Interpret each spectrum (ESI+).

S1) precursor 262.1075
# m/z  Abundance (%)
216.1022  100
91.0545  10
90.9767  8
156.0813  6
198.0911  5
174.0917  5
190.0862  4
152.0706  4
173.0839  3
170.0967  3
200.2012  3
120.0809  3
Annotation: C14H16NO4+; most likely C14H15NO4 as [M+H]+. No structure assigned. (p = 0.94). RT 8.6 min.
Fragment ions: 216.1022 = C13H14NO2+ (CH2O2 lost) | 198.0911 = C13H12NO+ (CH2O2 + H2O lost) | 190.0862 = C11H12NO2+ (C3H4O2 lost) | 174.0917 = C11H12NO+ (C3H4O3 lost) | 156.0813 = C11H10N+ | 91.0545 = C7H7+

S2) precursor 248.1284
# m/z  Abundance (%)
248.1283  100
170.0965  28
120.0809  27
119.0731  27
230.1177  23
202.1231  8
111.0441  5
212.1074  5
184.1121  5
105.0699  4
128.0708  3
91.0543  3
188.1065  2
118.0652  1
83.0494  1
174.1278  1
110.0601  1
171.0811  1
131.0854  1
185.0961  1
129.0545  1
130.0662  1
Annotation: Ion formula C14H18NO3+; adduct and structure open. (p = 1.00). RT 8.7 min.
Fragment ions: 248.1283 = C14H18NO3+ precursor | 230.1177 = C14H16NO2+ (H2O lost) | 212.1074 = C14H14NO+ (2 H2O lost) | 202.1231 = C13H16NO+ (CH2O2 lost) | 188.1065 = C12H14NO+ (C2H4O2 lost) | 184.1121 = C13H14N+ (CH2O2 + H2O lost) | 174.1278 = C12H16N+ (C2H2O3 lost) | 170.0965 = C12H12N+ (C2H6O3 lost) | 128.0708 = C6H10NO2+ | 120.0809 = C8H10N+ | 119.0731 = C8H9N+• | 118.0652 = C8H8N+ | 111.0441 = C6H7O2+ | 105.0699 = C8H9+ | 91.0543 = C7H7+ | 83.0494 = C5H7O+

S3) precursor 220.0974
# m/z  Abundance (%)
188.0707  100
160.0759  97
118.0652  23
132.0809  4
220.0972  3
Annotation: Ion formula C12H14NO3+; adduct and structure open. (p = 1.00). RT 8.7 min.
Fragment ions: 220.0972 = C12H14NO3+ precursor | 188.0707 = C11H10NO2+ (CH4O lost) | 160.0759 = C10H10NO+ (C2H4O2 lost) | 132.0809 = C9H10N+ (C3H4O3 lost) | 118.0652 = C8H8N+

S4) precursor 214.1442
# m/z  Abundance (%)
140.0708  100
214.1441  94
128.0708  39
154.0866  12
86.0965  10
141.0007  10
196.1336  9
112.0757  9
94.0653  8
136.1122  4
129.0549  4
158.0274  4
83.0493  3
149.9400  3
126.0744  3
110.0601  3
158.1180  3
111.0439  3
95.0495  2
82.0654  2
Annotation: Ion formula C11H20NO3+; adduct and structure open. (p = 1.00). RT 9.0 min.
Fragment ions: 214.1441 = C11H20NO3+ precursor | 196.1336 = C11H18NO2+ (H2O lost) | 154.0866 = C8H12NO2+ (C3H8O lost) | 140.0708 = C7H10NO2+ (C4H10O lost) | 128.0708 = C6H10NO2+ (C5H10O lost) | 112.0757 = C6H10NO+ | 94.0653 = C6H8N+ | 86.0965 = C5H12N+

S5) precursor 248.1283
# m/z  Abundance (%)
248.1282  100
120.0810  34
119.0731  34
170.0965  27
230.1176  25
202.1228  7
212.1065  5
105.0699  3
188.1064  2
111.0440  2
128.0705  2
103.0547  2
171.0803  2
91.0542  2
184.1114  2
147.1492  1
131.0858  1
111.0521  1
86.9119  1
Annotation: Ion formula C14H18NO3+; adduct and structure open. (p = 1.00). RT 9.1 min.
Fragment ions: 248.1282 = C14H18NO3+ precursor | 230.1176 = C14H16NO2+ (H2O lost) | 212.1065 = C14H14NO+ (2 H2O lost) | 202.1228 = C13H16NO+ (CH2O2 lost) | 188.1064 = C12H14NO+ (C2H4O2 lost) | 184.1114 = C13H14N+ (CH2O2 + H2O lost) | 171.0803 = C12H11O+ (C2H7NO2 lost) | 170.0965 = C12H12N+ (C2H6O3 lost) | 128.0705 = C6H10NO2+ | 120.0810 = C8H10N+ | 119.0731 = C8H9N+• | 111.0440 = C6H7O2+ | 105.0699 = C8H9+ | 103.0547 = C8H7+ | 91.0542 = C7H7+

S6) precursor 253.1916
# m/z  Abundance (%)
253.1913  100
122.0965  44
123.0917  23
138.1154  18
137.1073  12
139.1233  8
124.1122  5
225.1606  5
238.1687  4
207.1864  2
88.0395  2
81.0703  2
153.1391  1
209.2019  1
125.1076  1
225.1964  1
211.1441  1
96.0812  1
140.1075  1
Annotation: C14H25N2O2+; most likely C14H24N2O2 as [M+H]+. No structure assigned. Class: Carboxylic acids and derivatives. (p = 0.76). RT 9.2 min.
Fragment ions: 253.1913 = C14H25N2O2+ precursor | 225.1606 = C12H21N2O2+ (C2H4 lost) | 207.1864 = C13H23N2+ (CH2O2 lost) | 139.1233 = C8H15N2+ | 137.1073 = C8H13N2+ | 124.1122 = C8H14N+ | 123.0917 = C7H11N2+ | 122.0965 = C8H12N+ | 88.0395 = C3H6NO2+

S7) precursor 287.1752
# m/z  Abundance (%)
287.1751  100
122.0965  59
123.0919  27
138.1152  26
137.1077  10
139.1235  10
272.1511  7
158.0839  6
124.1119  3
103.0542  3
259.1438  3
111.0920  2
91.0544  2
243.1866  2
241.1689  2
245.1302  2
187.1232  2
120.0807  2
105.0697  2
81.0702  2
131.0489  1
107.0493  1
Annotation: C17H23N2O2+; most likely C17H22N2O2 as [M+H]+. No structure assigned. (p = 0.84). RT 9.2 min.
Fragment ions: 287.1751 = C17H23N2O2+ precursor | 272.1511 = C16H20N2O2+• | 259.1438 = C15H19N2O2+ (C2H4 lost) | 158.0839 = C10H10N2+• | 139.1235 = C8H15N2+ | 137.1077 = C8H13N2+ | 124.1119 = C8H14N+ | 123.0919 = C7H11N2+ | 122.0965 = C8H12N+ | 111.0920 = C6H11N2+ | 103.0542 = C8H7+

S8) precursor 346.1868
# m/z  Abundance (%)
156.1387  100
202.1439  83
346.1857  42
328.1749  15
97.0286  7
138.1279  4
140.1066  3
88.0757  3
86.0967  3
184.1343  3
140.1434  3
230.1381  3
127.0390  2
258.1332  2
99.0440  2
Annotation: Best ion formula, uncertain: C16H28NO7+. (p = 0.82). RT 9.2 min.
Fragment ions: 346.1857 = C16H28NO7+ precursor | 328.1749 = C16H26NO6+ (H2O lost) | 202.1439 = C10H20NO3+ | 156.1387 = C9H18NO+ | 97.0286 = C5H5O2+

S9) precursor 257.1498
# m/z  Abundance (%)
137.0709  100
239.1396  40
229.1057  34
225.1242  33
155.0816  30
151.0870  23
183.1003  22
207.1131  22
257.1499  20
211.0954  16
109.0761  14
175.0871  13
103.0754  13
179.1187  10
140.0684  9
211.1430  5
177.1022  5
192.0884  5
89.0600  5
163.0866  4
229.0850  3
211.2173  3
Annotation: C12H21N2O4+; most likely C12H20N2O4 as [M+H]+. No structure assigned. (p = 0.98). RT 9.4 min.
Fragment ions: 257.1499 = C12H21N2O4+ precursor | 239.1396 = C12H19N2O3+ (H2O lost) | 225.1242 = C11H17N2O3+ (CH4O lost) | 207.1131 = C11H15N2O2+ (CH6O2 lost) | 179.1187 = C10H15N2O+ (C2H6O3 lost) | 177.1022 = C10H13N2O+ (C2H8O3 lost) | 175.0871 = C10H11N2O+ (C2H10O3 lost) | 155.0816 = C7H11N2O2+ | 151.0870 = C8H11N2O+ | 137.0709 = C7H9N2O+ | 109.0761 = C6H9N2+ | 103.0754 = C5H11O2+ | 89.0600 = C4H9O2+

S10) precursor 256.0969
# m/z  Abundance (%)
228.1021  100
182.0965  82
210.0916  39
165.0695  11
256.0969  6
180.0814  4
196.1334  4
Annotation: C15H14NO3+; most likely C15H13NO3 as [M+H]+. No structure assigned. (p = 0.80). RT 9.4 min.
Fragment ions: 256.0969 = C15H14NO3+ precursor | 228.1021 = C14H14NO2+ (CO lost) | 210.0916 = C14H12NO+ (CH2O2 lost) | 182.0965 = C13H12N+ (C2H2O3 lost) | 180.0814 = C13H10N+ (C2H4O3 lost) | 165.0695 = C13H9+ (C2H5NO3 lost)
Chance of each structure for C15H13NO3 [M+H]+: O=Cc1ccc2n1C(Cc1ccccc1)C(=O)OC2 (0.31) | not listed (0.69)

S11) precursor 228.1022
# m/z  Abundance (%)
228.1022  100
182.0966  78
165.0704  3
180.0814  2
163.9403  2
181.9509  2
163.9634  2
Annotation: Ion formula C14H14NO2+; adduct and structure open. (p = 1.00). RT 9.4 min.
Fragment ions: 228.1022 = C14H14NO2+ precursor | 182.0966 = C13H12N+ (CH2O2 lost) | 165.0704 = C13H9+ (CH5NO2 lost)

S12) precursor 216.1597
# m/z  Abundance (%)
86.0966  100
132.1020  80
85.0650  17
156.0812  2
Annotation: C11H22NO3+; most likely C11H21NO3 as [M+H]+. No structure assigned. Class: Carboxylic acids and derivatives. (p = 0.99). RT 9.4 min.
Fragment ions: 132.1020 = C6H14NO2+ (C5H8O lost) | 86.0966 = C5H12N+ | 85.0650 = C5H9O+
Chance of each structure for C11H21NO3 [M+H]+: 4-methyl-2-(3-methylbutanoylamino)pentanoic acid, CC(C)CC(=O)NC(CC(C)C)C(=O)O (in silico) (0.05) | 4-methyl-2-(2-methylbutanoylamino)pentanoic acid, CCC(C)C(=O)NC(CC(C)C)C(=O)O (0.05) | not listed (0.90)

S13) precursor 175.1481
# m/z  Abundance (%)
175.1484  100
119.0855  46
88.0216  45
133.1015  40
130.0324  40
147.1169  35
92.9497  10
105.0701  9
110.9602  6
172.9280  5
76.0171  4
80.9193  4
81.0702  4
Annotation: Ion formula C13H19+; adduct and structure open. Another ion of the same compound would help confirm this. (p = 0.98). RT 9.7 min.
Fragment ions: 175.1484 = C13H19+ precursor | 147.1169 = C11H15+ (C2H4 lost) | 133.1015 = C10H13+ (C3H6 lost) | 119.0855 = C9H11+ (C4H8 lost) | 105.0701 = C8H9+ (C5H10 lost) | 81.0702 = C6H9+ (C7H10 lost)

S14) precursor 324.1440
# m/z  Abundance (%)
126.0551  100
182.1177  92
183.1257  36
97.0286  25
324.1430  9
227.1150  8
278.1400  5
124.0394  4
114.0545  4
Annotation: C16H22NO6+; most likely C16H21NO6 as [M+H]+. No structure assigned. (p = 0.70). RT 9.7 min.
Fragment ions: 324.1430 = C16H22NO6+ precursor | 278.1400 = C15H20NO4+ (CH2O2 lost) | 182.1177 = C10H16NO2+ | 126.0551 = C6H8NO2+ | 124.0394 = C6H6NO2+ | 114.0545 = C5H8NO2+ | 97.0286 = C5H5O2+
Chance of each structure for C16H21NO6 [M+H]+: O=C(NC1C(O)OC(CO)C(O)C1O)C1CC1c1ccccc1 (0.12) | not listed (0.88)

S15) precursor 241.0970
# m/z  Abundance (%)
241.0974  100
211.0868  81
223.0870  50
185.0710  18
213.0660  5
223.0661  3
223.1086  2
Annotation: C14H13N2O2+; most likely C14H12N2O2 as [M+H]+. No structure assigned. (p = 1.00). RT 9.8 min.
Fragment ions: 241.0974 = C14H13N2O2+ precursor | 223.0870 = C14H11N2O+ (H2O lost) | 213.0660 = C12H9N2O2+ (C2H4 lost) | 211.0868 = C13H11N2O+ (CH2O lost) | 185.0710 = C11H9N2O+ (C3H4O lost)
Chance of each structure for C14H12N2O2 [M+H]+: 3-hydroxy-1-(9H-pyrido[3,4-b]indol-1-yl)propan-1-one, O=C(CCO)c1nccc2c1[nH]c1ccccc12 (in silico) (0.21) | not listed (0.79)

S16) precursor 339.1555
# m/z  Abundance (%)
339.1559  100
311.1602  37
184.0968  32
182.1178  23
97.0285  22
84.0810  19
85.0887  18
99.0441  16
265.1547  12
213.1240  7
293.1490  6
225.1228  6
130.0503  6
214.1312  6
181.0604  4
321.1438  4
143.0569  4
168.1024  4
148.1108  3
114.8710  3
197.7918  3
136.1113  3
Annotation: Best ion formula, uncertain: C16H23N2O6+. (p = 0.81). RT 9.9 min.
Fragment ions: 339.1559 = C16H23N2O6+ precursor | 321.1438 = C16H21N2O5+ (H2O lost) | 311.1602 = C15H23N2O5+ (CO lost) | 293.1490 = C15H21N2O4+ (CH2O2 lost) | 265.1547 = C14H21N2O3+ (C2H2O3 lost) | 225.1228 = C11H17N2O3+ | 213.1240 = C10H17N2O3+ | 184.0968 = C9H14NO3+ | 182.1178 = C10H16NO2+ | 181.0604 = C8H9N2O3+ | 168.1024 = C9H14NO2+ | 136.1113 = C9H14N+ | 130.0503 = C5H8NO3+ | 99.0441 = C5H7O2+ | 97.0285 = C5H5O2+ | 84.0810 = C5H10N+

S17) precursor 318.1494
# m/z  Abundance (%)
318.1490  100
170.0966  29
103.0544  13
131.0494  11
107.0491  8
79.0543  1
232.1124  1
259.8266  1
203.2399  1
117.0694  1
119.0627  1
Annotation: C21H20NO2+; most likely C21H20NO2 as [M]+. No structure assigned. Class: Phenylpropanoic acids. (p = 0.86). RT 9.9 min.
Fragment ions: 318.1490 = C21H20NO2+ precursor | 170.0966 = C12H12N+ | 131.0494 = C9H7O+ | 107.0491 = C7H7O+ | 103.0544 = C8H7+ | 79.0543 = C6H7+
Chance of each structure for C21H20NO2 [M]+: O=C(O)C(Cc1ccccc1)[n+]1ccc(Cc2ccccc2)cc1 (in silico) (0.15) | O=C(O)C(Cc1ccccc1)[n+]1cccc(Cc2ccccc2)c1 (in silico) (0.05) | not listed (0.80)

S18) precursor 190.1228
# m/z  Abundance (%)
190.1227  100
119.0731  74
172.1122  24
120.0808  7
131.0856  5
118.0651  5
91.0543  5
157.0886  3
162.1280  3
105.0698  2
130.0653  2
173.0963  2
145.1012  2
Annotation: Ion formula C12H16NO+; adduct and structure open. (p = 0.99). RT 9.9 min.
Fragment ions: 190.1227 = C12H16NO+ precursor | 172.1122 = C12H14N+ (H2O lost) | 162.1280 = C11H16N+ (CO lost) | 131.0856 = C10H11+ (C2H5NO lost) | 120.0808 = C8H10N+ (C4H6O lost) | 119.0731 = C8H9N+• | 118.0651 = C8H8N+ (C4H8O lost) | 91.0543 = C7H7+ (C5H9NO lost)
Chance of each structure for C12H17NO2 [M+H-H2O]+: CC(=O)C(C)NCC(O)c1ccccc1 (in silico) (0.16) | not listed (0.84)

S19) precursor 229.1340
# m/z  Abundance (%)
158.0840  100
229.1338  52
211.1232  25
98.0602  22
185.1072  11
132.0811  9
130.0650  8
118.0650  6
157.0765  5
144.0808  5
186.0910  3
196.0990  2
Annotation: C14H17N2O+; most likely C14H16N2O as [M+H]+. No structure assigned. Class: Indoles and derivatives. (p = 0.71). RT 10.0 min.
Fragment ions: 229.1338 = C14H17N2O+ precursor | 211.1232 = C14H15N2+ (H2O lost) | 185.1072 = C12H13N2+ (C2H4O lost) | 158.0840 = C10H10N2+• | 157.0765 = C10H9N2+ (C4H8O lost) | 144.0808 = C10H10N+ (C4H7NO lost) | 132.0811 = C9H10N+ (C5H7NO lost) | 130.0650 = C9H8N+ (C5H9NO lost) | 118.0650 = C8H8N+ | 98.0602 = C5H8NO+

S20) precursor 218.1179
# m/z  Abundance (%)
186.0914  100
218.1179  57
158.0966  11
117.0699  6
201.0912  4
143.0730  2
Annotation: C13H16NO2+; most likely C13H15NO2 as [M+H]+. No structure assigned. (p = 0.82). RT 10.1 min.
Fragment ions: 218.1179 = C13H16NO2+ precursor | 186.0914 = C12H12NO+ (CH4O lost) | 158.0966 = C11H12N+ (C2H4O2 lost) | 117.0699 = C9H9+

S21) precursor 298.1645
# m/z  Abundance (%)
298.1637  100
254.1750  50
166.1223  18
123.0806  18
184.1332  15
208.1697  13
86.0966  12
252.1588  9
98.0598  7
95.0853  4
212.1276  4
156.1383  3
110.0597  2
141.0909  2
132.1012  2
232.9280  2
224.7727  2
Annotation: Ion formula C15H24NO5+; adduct and structure open. (p = 0.99). RT 10.2 min.
Fragment ions: 298.1637 = C15H24NO5+ precursor | 254.1750 = C14H24NO3+ (CO2 lost) | 252.1588 = C14H22NO3+ (CH2O2 lost) | 212.1276 = C11H18NO3+ (C4H6O2 lost) | 208.1697 = C13H22NO+ (C2H2O4 lost) | 184.1332 = C10H18NO2+ | 166.1223 = C10H16NO+ | 156.1383 = C9H18NO+ | 123.0806 = C8H11O+ | 110.0597 = C6H8NO+ | 98.0598 = C5H8NO+ | 95.0853 = C7H11+ | 86.0966 = C5H12N+

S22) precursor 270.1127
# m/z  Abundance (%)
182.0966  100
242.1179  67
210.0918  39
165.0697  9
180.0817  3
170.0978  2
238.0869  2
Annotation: C16H16NO3+; most likely C16H15NO3 as [M+H]+. No structure assigned. (p = 0.98). RT 10.6 min.
Fragment ions: 242.1179 = C15H16NO2+ (CO lost) | 210.0918 = C14H12NO+ (C2H4O2 lost) | 182.0966 = C13H12N+ (C3H4O3 lost) | 165.0697 = C13H9+

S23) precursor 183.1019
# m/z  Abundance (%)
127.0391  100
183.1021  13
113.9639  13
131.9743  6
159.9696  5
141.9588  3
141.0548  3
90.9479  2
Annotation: C10H15O3+; most likely C10H14O3 as [M+H]+. No structure assigned. (p = 0.97). RT 10.8 min.
Fragment ions: 183.1021 = C10H15O3+ precursor | 127.0391 = C6H7O3+ (C4H8 lost)
Chance of each structure for C10H14O3 [M+H]+: 3-butoxy-2-methylpyran-4-one, CCCCOc1c(C)occc1=O (0.11) | not listed (0.89)

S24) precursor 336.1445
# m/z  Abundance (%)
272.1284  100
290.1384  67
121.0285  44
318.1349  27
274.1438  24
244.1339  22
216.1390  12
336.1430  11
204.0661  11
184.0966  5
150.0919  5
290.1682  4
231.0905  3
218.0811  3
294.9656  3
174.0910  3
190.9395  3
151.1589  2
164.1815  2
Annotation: C17H22NO6+; most likely C17H21NO6 as [M+H]+. No structure assigned. (p = 0.97). RT 10.8 min.
Fragment ions: 336.1430 = C17H22NO6+ precursor | 318.1349 = C17H20NO5+ (H2O lost) | 290.1384 = C16H20NO4+ (CH2O2 lost) | 274.1438 = C16H20NO3+ (CH2O3 lost) | 272.1284 = C16H18NO3+ (CH2O2 + H2O lost) | 244.1339 = C15H18NO2+ (C2H4O4 lost) | 216.1390 = C14H18NO+ | 204.0661 = C11H10NO3+ | 184.0966 = C9H14NO3+ | 150.0919 = C9H12NO+ | 121.0285 = C7H5O2+
Chance of each structure for C17H21NO6 [M+H]+: CC(C)CC1C(=O)N(C(CO)C(=O)O)C(=O)C1c1ccc(O)cc1 (0.09) | CC(C)CC1C(=O)N(CC(O)C(=O)O)C(=O)C1c1ccc(O)cc1 (0.05) | not listed (0.86)

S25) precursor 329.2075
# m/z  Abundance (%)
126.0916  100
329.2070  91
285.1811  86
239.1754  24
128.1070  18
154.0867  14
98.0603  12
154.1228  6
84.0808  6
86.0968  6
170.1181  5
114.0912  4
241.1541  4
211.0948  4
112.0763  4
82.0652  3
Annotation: Ion formula C16H29N2O5+; adduct and structure open. Class: Carboxylic acids and derivatives. (p = 0.99). RT 10.9 min.
Fragment ions: 329.2070 = C16H29N2O5+ precursor | 285.1811 = C14H25N2O4+ (C2H4O lost) | 241.1541 = C12H21N2O3+ (C4H8O2 lost) | 239.1754 = C13H23N2O2+ (C3H6O3 lost) | 170.1181 = C9H16NO2+ | 154.1228 = C9H16NO+ | 154.0867 = C8H12NO2+ | 128.1070 = C7H14NO+ | 126.0916 = C7H12NO+ | 114.0912 = C6H12NO+ | 98.0603 = C5H8NO+ | 86.0968 = C5H12N+ | 84.0808 = C5H10N+

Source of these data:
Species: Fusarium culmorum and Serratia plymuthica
Acquired on: Q-Exactive
Preparation in this study: Extracts from PDA agar plates; untargeted LC-MS/MS on a Q-Exactive.
Sample: treatment: co-culture interaction zone; medium: PDA agar
Project: Fusarium - Serratia Interaction
Keywords: Fusarium, Serratia, Microbial Interaction, Non-targted Metabolomics
